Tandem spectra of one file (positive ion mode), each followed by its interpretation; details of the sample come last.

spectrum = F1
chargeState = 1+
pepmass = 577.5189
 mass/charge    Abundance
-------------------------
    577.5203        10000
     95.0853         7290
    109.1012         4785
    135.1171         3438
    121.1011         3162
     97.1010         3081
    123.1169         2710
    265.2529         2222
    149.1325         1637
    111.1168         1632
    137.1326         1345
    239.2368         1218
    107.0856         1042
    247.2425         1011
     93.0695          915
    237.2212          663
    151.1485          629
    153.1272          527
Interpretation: The ion is C37H69O4+. Likely class: Glycerolipids. RT = 21.4 min.
Peak formulas, by exact mass: 93.0695 = C7H9+; 95.0853 = C7H11+; 97.1010 = C7H13+; 107.0856 = C8H11+; 109.1012 = C8H13+; 111.1168 = C8H15+; 121.1011 = C9H13+; 123.1169 = C9H15+; 135.1171 = C10H15+; 137.1326 = C10H17+; 149.1325 = C11H17+; 151.1485 = C11H19+; 153.1272 = C10H17O+; 237.2212 = C16H29O+; 239.2368 = C16H31O+; 247.2425 = C18H31+; 265.2529 = C18H33O+; 577.5203 = C37H69O4+ precursor

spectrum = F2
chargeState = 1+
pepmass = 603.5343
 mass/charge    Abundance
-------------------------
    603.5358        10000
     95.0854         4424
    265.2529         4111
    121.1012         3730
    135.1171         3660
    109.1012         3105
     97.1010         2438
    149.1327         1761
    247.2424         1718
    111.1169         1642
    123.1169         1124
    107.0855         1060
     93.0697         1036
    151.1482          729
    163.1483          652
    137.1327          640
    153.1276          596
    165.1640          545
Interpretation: The ion is C39H71O4+. Likely class: Glycerolipids. RT = 21.5 min.
Peak formulas, by exact mass: 93.0697 = C7H9+; 95.0854 = C7H11+; 97.1010 = C7H13+; 107.0855 = C8H11+; 109.1012 = C8H13+; 111.1169 = C8H15+; 121.1012 = C9H13+; 123.1169 = C9H15+; 135.1171 = C10H15+; 137.1327 = C10H17+; 149.1327 = C11H17+; 151.1482 = C11H19+; 153.1276 = C10H17O+; 163.1483 = C12H19+; 165.1640 = C12H21+; 247.2424 = C18H31+; 265.2529 = C18H33O+; 603.5358 = C39H71O4+ precursor

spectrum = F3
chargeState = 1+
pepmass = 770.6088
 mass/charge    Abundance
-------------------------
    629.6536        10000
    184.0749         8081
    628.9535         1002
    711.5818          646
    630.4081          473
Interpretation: [M+H]+ of PC O-36:3, C44H84NO7P (rule-based lipid annotation). RT = 21.7 min.
Peak formulas, by exact mass: 184.0749 = C12H10NO+

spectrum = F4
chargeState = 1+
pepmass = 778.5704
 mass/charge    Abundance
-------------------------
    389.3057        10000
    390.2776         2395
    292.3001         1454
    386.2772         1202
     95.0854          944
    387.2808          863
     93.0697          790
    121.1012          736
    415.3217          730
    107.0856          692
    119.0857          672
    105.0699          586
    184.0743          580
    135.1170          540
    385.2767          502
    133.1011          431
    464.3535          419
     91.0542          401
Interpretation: The ion is C45H81NO7P+. RT = 21.9 min.
Peak formulas, by exact mass: 91.0542 = C7H7+; 93.0697 = C7H9+; 95.0854 = C7H11+; 105.0699 = C8H9+; 107.0856 = C8H11+; 119.0857 = C9H11+; 121.1012 = C9H13+; 133.1011 = C10H13+; 135.1170 = C10H15+; 184.0743 = C5H15NO4P+; 292.3001 = C20H38N+; 389.3057 = C25H41O3+; 390.2776 = C20H41NO4P+; 415.3217 = C27H43O3+

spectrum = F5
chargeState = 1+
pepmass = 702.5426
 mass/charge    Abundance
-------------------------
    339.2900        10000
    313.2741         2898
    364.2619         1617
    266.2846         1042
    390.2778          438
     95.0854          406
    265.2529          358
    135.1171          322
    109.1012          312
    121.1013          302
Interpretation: Ion C39H77NO7P+, likely [M+H]+ of C39H76NO7P; structure open. RT = 22.1 min.
Peak formulas, by exact mass: 95.0854 = C7H11+; 266.2846 = C18H36N+; 313.2741 = C19H37O3+; 339.2900 = C21H39O3+; 364.2619 = C18H39NO4P+; 390.2778 = C20H41NO4P+

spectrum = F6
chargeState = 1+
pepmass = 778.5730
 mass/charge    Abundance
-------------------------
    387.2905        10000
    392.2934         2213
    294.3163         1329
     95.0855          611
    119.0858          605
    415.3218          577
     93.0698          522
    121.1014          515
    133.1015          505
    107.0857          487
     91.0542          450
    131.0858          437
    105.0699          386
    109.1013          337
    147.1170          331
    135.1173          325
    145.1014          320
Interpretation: The ion is C45H81NO7P+. RT = 22.3 min.
Peak formulas, by exact mass: 91.0542 = C7H7+; 93.0698 = C7H9+; 95.0855 = C7H11+; 107.0857 = C8H11+; 119.0858 = C9H11+; 121.1014 = C9H13+; 131.0858 = C10H11+; 133.1015 = C10H13+; 294.3163 = C20H40N+; 387.2905 = C25H39O3+; 392.2934 = C20H43NO4P+; 415.3218 = C27H43O3+

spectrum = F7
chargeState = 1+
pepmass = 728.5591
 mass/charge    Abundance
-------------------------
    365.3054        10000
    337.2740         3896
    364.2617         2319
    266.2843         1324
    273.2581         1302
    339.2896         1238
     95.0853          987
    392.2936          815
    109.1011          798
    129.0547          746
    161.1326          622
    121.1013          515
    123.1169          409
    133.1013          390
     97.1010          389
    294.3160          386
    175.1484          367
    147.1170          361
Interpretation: Ion C41H79NO7P+, likely [M+H]+ of C41H78NO7P; structure open. RT = 22.6 min.
Peak formulas, by exact mass: 95.0853 = C7H11+; 109.1011 = C8H13+; 121.1013 = C9H13+; 123.1169 = C9H15+; 129.0547 = C6H9O3+; 161.1326 = C12H17+; 266.2843 = C18H36N+; 273.2581 = C20H33+; 337.2740 = C21H37O3+; 339.2896 = C21H39O3+; 364.2617 = C18H39NO4P+; 365.3054 = C23H41O3+; 392.2936 = C20H43NO4P+

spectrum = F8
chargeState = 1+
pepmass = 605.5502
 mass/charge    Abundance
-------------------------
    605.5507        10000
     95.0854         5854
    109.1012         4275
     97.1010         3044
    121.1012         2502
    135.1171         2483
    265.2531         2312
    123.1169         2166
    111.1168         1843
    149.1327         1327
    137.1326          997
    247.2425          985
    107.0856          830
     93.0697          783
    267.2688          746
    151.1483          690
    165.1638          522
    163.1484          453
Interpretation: Ion C39H73O4+, likely [M+H-H2O]+ of C39H74O5; structure open. RT = 22.6 min.
Peak formulas, by exact mass: 93.0697 = C7H9+; 95.0854 = C7H11+; 97.1010 = C7H13+; 107.0856 = C8H11+; 109.1012 = C8H13+; 111.1168 = C8H15+; 121.1012 = C9H13+; 123.1169 = C9H15+; 135.1171 = C10H15+; 137.1326 = C10H17+; 149.1327 = C11H17+; 151.1483 = C11H19+; 163.1484 = C12H19+; 165.1638 = C12H21+; 247.2425 = C18H31+; 265.2531 = C18H33O+; 267.2688 = C18H35O+; 605.5507 = C39H73O4+ precursor

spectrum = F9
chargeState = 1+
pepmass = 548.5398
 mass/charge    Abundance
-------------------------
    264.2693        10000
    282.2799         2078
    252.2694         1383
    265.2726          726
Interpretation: Level 3: Cer 18:1;O2/18:0 | C36H71NO3 | [M+H-H2O]+. Double-bond positions are not determined. RT = 22.7 min.
Peak formulas, by exact mass: 252.2694 = C17H34N+; 264.2693 = C18H34N+; 282.2799 = C18H36NO+

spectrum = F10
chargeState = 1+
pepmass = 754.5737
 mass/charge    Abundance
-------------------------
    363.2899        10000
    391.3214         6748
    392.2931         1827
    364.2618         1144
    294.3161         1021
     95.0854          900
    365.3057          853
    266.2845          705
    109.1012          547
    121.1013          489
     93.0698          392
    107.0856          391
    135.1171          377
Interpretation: The ion is C43H81NO7P+. RT = 22.7 min.
Peak formulas, by exact mass: 95.0854 = C7H11+; 109.1012 = C8H13+; 121.1013 = C9H13+; 266.2845 = C18H36N+; 294.3161 = C20H40N+; 363.2899 = C23H39O3+; 364.2618 = C18H39NO4P+; 365.3057 = C23H41O3+; 391.3214 = C25H43O3+; 392.2931 = C20H43NO4P+

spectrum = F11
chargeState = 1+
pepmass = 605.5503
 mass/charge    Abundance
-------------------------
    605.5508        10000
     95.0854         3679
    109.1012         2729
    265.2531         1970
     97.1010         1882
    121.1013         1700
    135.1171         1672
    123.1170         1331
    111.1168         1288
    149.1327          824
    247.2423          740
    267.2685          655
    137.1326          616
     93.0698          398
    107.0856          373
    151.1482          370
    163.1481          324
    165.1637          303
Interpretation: The ion is C39H73O4+. Likely class: Glycerolipids. RT = 22.8 min.
Peak formulas, by exact mass: 93.0698 = C7H9+; 95.0854 = C7H11+; 97.1010 = C7H13+; 107.0856 = C8H11+; 109.1012 = C8H13+; 111.1168 = C8H15+; 121.1013 = C9H13+; 123.1170 = C9H15+; 135.1171 = C10H15+; 137.1326 = C10H17+; 149.1327 = C11H17+; 151.1482 = C11H19+; 163.1481 = C12H19+; 165.1637 = C12H21+; 247.2423 = C18H31+; 265.2531 = C18H33O+; 267.2685 = C18H35O+; 605.5508 = C39H73O4+ precursor

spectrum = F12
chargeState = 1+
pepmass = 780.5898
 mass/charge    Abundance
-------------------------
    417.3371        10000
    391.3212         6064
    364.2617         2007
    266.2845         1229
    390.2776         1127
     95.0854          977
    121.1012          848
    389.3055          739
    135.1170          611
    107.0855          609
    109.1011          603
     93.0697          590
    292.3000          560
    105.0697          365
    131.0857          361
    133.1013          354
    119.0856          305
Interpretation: The ion is C45H83NO7P+. RT = 22.8 min.
Peak formulas, by exact mass: 93.0697 = C7H9+; 95.0854 = C7H11+; 107.0855 = C8H11+; 109.1011 = C8H13+; 121.1012 = C9H13+; 135.1170 = C10H15+; 266.2845 = C18H36N+; 292.3000 = C20H38N+; 364.2617 = C18H39NO4P+; 389.3055 = C25H41O3+; 390.2776 = C20H41NO4P+; 391.3212 = C25H43O3+; 417.3371 = C27H45O3+

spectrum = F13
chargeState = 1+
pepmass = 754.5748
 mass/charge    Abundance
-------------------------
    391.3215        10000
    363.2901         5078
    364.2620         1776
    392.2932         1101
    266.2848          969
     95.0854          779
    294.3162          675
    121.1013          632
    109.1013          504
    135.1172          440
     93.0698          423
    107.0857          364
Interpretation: The ion is C43H81NO7P+. RT = 22.9 min.
Peak formulas, by exact mass: 93.0698 = C7H9+; 95.0854 = C7H11+; 109.1013 = C8H13+; 121.1013 = C9H13+; 135.1172 = C10H15+; 266.2848 = C18H36N+; 294.3162 = C20H40N+; 363.2901 = C23H39O3+; 364.2620 = C18H39NO4P+; 391.3215 = C25H43O3+; 392.2932 = C20H43NO4P+

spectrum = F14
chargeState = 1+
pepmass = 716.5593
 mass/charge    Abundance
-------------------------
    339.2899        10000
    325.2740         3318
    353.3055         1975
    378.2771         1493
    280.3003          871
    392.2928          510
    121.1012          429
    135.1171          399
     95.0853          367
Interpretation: Ion C40H79NO7P+, likely [M+H]+ of C40H78NO7P; structure open. RT = 22.9 min.
Peak formulas, by exact mass: 121.1012 = C9H13+; 280.3003 = C19H38N+; 325.2740 = C20H37O3+; 339.2899 = C21H39O3+; 353.3055 = C22H41O3+; 378.2771 = C19H41NO4P+; 392.2928 = C20H43NO4P+

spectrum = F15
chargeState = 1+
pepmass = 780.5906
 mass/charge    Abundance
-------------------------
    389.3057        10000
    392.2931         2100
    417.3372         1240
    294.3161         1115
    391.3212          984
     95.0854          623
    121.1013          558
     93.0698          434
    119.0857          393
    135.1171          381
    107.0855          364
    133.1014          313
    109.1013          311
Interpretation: The ion is C45H83NO7P+. RT = 23.0 min.
Peak formulas, by exact mass: 93.0698 = C7H9+; 95.0854 = C7H11+; 121.1013 = C9H13+; 294.3161 = C20H40N+; 389.3057 = C25H41O3+; 391.3212 = C25H43O3+; 392.2931 = C20H43NO4P+; 417.3372 = C27H45O3+

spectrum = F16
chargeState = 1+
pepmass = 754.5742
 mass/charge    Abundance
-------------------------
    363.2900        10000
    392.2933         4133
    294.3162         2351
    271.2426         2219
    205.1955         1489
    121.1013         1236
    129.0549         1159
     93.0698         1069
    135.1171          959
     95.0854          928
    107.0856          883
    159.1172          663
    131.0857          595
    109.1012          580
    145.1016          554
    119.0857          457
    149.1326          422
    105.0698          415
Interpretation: The ion is C43H81NO7P+. RT = 23.1 min.
Peak formulas, by exact mass: 93.0698 = C7H9+; 95.0854 = C7H11+; 105.0698 = C8H9+; 107.0856 = C8H11+; 109.1012 = C8H13+; 119.0857 = C9H11+; 121.1013 = C9H13+; 129.0549 = C6H9O3+; 131.0857 = C10H11+; 135.1171 = C10H15+; 145.1016 = C11H13+; 149.1326 = C11H17+; 159.1172 = C12H15+; 205.1955 = C15H25+; 271.2426 = C20H31+; 294.3162 = C20H40N+; 363.2900 = C23H39O3+; 392.2933 = C20H43NO4P+

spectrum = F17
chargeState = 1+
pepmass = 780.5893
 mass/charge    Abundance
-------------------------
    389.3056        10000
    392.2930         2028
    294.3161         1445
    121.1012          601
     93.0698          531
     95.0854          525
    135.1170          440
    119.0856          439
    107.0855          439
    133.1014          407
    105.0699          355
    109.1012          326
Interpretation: The ion is C45H83NO7P+. Likely class: Glycerophospholipids. RT = 23.2 min.
Peak formulas, by exact mass: 93.0698 = C7H9+; 95.0854 = C7H11+; 107.0855 = C8H11+; 119.0856 = C9H11+; 121.1012 = C9H13+; 133.1014 = C10H13+; 135.1170 = C10H15+; 294.3161 = C20H40N+; 389.3056 = C25H41O3+; 392.2930 = C20H43NO4P+

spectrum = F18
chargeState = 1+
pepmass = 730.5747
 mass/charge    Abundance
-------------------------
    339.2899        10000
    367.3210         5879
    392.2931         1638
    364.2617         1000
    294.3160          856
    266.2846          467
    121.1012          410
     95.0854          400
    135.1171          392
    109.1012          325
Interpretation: The ion is C41H81NO7P+. RT = 23.3 min.
Peak formulas, by exact mass: 121.1012 = C9H13+; 266.2846 = C18H36N+; 294.3160 = C20H40N+; 339.2899 = C21H39O3+; 364.2617 = C18H39NO4P+; 367.3210 = C23H43O3+; 392.2931 = C20H43NO4P+

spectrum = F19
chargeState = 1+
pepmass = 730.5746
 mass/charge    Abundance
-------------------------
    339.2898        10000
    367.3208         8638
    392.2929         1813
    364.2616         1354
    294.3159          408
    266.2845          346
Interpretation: The ion is C41H81NO7P+. Likely class: Glycerophospholipids. RT = 23.5 min.
Peak formulas, by exact mass: 294.3159 = C20H40N+; 339.2898 = C21H39O3+; 364.2616 = C18H39NO4P+; 367.3208 = C23H43O3+; 392.2929 = C20H43NO4P+

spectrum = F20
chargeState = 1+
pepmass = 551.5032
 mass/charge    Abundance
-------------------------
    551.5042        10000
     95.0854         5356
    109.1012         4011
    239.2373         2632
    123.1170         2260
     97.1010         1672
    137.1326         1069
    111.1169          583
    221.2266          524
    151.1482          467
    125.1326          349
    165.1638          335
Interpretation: The ion is C35H67O4+. Likely class: Glycerolipids. RT = 23.5 min.
Peak formulas, by exact mass: 95.0854 = C7H11+; 97.1010 = C7H13+; 109.1012 = C8H13+; 111.1169 = C8H15+; 123.1170 = C9H15+; 125.1326 = C9H17+; 137.1326 = C10H17+; 151.1482 = C11H19+; 165.1638 = C12H21+; 221.2266 = C16H29+; 239.2373 = C16H31O+; 551.5042 = C35H67O4+ precursor

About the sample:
Organism or sample type: Homo sapiens
MS platform: LTQ Orbitrap Velos
Material: cultured cells (lipid extract)
Method: positive ion mode lipidomics, LC-MS/MS
Strain: HEK293T cell line
Genotype: ZIKV NS4B expression
Study: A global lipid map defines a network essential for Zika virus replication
